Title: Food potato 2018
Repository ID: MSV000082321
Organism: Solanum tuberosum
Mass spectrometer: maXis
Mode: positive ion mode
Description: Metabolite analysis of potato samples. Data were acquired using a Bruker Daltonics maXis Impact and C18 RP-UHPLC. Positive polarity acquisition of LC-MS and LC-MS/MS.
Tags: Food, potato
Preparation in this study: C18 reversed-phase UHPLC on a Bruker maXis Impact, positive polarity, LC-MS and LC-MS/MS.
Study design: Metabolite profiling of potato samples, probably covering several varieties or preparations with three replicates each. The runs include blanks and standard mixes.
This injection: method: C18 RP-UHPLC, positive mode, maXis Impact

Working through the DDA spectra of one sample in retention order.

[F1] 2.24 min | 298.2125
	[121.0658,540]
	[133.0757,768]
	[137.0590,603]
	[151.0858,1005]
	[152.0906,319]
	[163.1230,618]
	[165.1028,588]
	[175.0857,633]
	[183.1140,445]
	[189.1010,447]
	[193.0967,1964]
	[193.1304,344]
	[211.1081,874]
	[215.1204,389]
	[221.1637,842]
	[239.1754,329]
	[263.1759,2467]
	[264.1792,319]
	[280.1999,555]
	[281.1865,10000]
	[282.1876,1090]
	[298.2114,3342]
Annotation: Composition C15H28N3O3+; not identified further.
Assigned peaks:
  133.0757 = C8H9N2+
  137.0590 = C8H9O2+
  151.0858 = C8H11N2O+
  163.1230 = C10H15N2+
  165.1028 = C9H13N2O+
  211.1081 = C10H15N2O3+ (C5H13N lost)
  221.1637 = C13H21N2O+ (C2H7NO2 lost)
  263.1759 = C15H23N2O2+ (H2O + NH3 lost)
  281.1865 = C15H25N2O3+ (NH3 lost)
  298.2114 = precursor

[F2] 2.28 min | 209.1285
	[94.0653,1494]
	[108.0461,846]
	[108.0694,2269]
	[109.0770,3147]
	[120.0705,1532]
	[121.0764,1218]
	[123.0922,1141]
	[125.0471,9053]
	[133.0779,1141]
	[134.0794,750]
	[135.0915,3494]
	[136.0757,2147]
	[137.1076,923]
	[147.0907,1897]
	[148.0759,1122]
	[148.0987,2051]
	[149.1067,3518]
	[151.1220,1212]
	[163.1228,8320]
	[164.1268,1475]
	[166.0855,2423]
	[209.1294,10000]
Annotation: Composition C11H17N2O2+; not identified further.
Assigned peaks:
  94.0653 = C6H8N+
  121.0764 = C7H9N2+ (C4H8O2 lost)
  123.0922 = C7H11N2+ (C4H6O2 lost)
  125.0471 = C6H7NO2+•
  135.0915 = C8H11N2+ (C3H6O2 lost)
  136.0757 = C8H10NO+ (C3H7NO lost)
  137.1076 = C8H13N2+ (C3H4O2 lost)
  147.0907 = C9H11N2+ (C2H6O2 lost)
  148.0759 = C9H10NO+ (C2H7NO lost)
  148.0987 = C9H12N2+•
  149.1067 = C9H13N2+ (C2H4O2 lost)
  151.1220 = C9H15N2+ (C2H2O2 lost)
  163.1228 = C10H15N2+ (CH2O2 lost)
  166.0855 = C9H12NO2+ (C2H5N lost)
  209.1294 = precursor

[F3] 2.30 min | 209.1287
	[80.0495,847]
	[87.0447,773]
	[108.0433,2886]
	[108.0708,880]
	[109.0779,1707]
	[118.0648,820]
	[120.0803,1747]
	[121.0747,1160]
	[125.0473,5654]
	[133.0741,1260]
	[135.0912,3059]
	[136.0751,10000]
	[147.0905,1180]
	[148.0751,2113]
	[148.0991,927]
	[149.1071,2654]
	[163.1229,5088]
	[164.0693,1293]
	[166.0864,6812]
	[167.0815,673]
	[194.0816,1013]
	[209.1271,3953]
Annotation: Composition C11H17N2O2+; not identified further.
Assigned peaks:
  80.0495 = C5H6N+
  87.0447 = C4H7O2+
  118.0648 = C8H8N+ (C3H9NO2 lost)
  120.0803 = C8H10N+ (C3H7NO2 lost)
  125.0473 = C6H7NO2+•
  135.0912 = C8H11N2+ (C3H6O2 lost)
  136.0751 = C8H10NO+ (C3H7NO lost)
  148.0751 = C9H10NO+ (C2H7NO lost)
  149.1071 = C9H13N2+ (C2H4O2 lost)
  163.1229 = C10H15N2+ (CH2O2 lost)
  166.0864 = C9H12NO2+ (C2H5N lost)
  167.0815 = C8H11N2O2+ (C3H6 lost)
  209.1271 = precursor

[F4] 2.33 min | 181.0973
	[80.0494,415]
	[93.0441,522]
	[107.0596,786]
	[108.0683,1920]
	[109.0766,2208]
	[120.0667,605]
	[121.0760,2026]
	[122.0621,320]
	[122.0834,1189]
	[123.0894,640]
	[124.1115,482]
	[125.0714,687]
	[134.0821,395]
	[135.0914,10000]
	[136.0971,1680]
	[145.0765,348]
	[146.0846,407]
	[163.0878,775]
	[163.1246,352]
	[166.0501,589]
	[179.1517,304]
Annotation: Composition C9H13N2O2+; not identified further.
Assigned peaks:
  80.0494 = C5H6N+
  93.0441 = C5H5N2+ (C4H8O2 lost)
  107.0596 = C6H7N2+ (C3H6O2 lost)
  108.0683 = C6H8N2+•
  109.0766 = C6H9N2+ (C3H4O2 lost)
  121.0760 = C7H9N2+ (C2H4O2 lost)
  122.0834 = C7H10N2+•
  125.0714 = C6H9N2O+ (C3H4O lost)
  135.0914 = C8H11N2+ (CH2O2 lost)

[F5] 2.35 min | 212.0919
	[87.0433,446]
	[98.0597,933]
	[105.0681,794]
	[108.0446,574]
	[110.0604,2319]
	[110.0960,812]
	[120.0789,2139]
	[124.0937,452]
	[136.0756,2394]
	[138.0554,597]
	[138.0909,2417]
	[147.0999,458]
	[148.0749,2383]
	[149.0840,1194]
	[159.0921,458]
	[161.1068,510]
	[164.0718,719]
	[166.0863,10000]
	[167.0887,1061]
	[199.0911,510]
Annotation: Ion C10H14NO4+, likely [M+H]+ of C10H13NO4; structure open.
Assigned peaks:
  87.0433 = C4H7O2+
  98.0597 = C5H8NO+
  108.0446 = C6H6NO+
  110.0604 = C6H8NO+
  110.0960 = C7H12N+
  136.0756 = C8H10NO+ (C2H4O3 lost)
  138.0554 = C7H8NO2+ (C3H6O2 lost)
  138.0909 = C8H12NO+ (C2H2O3 lost)
  148.0749 = C9H10NO+ (CH2O2 + H2O lost)
  149.0840 = C9H11NO+•
  166.0863 = C9H12NO2+ (CH2O2 lost)
Structure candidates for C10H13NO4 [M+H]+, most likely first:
  0.32 4-[2-formyl-5-(hydroxymethyl)pyrrol-1-yl]butanoic acid, O=Cc1ccc(CO)n1CCCC(=O)O
  0.04 2-[2-formyl-5-(hydroxymethyl)pyrrol-1-yl]butanoic acid, CCC(C(=O)O)n1c(C=O)ccc1CO
  0.64 something else
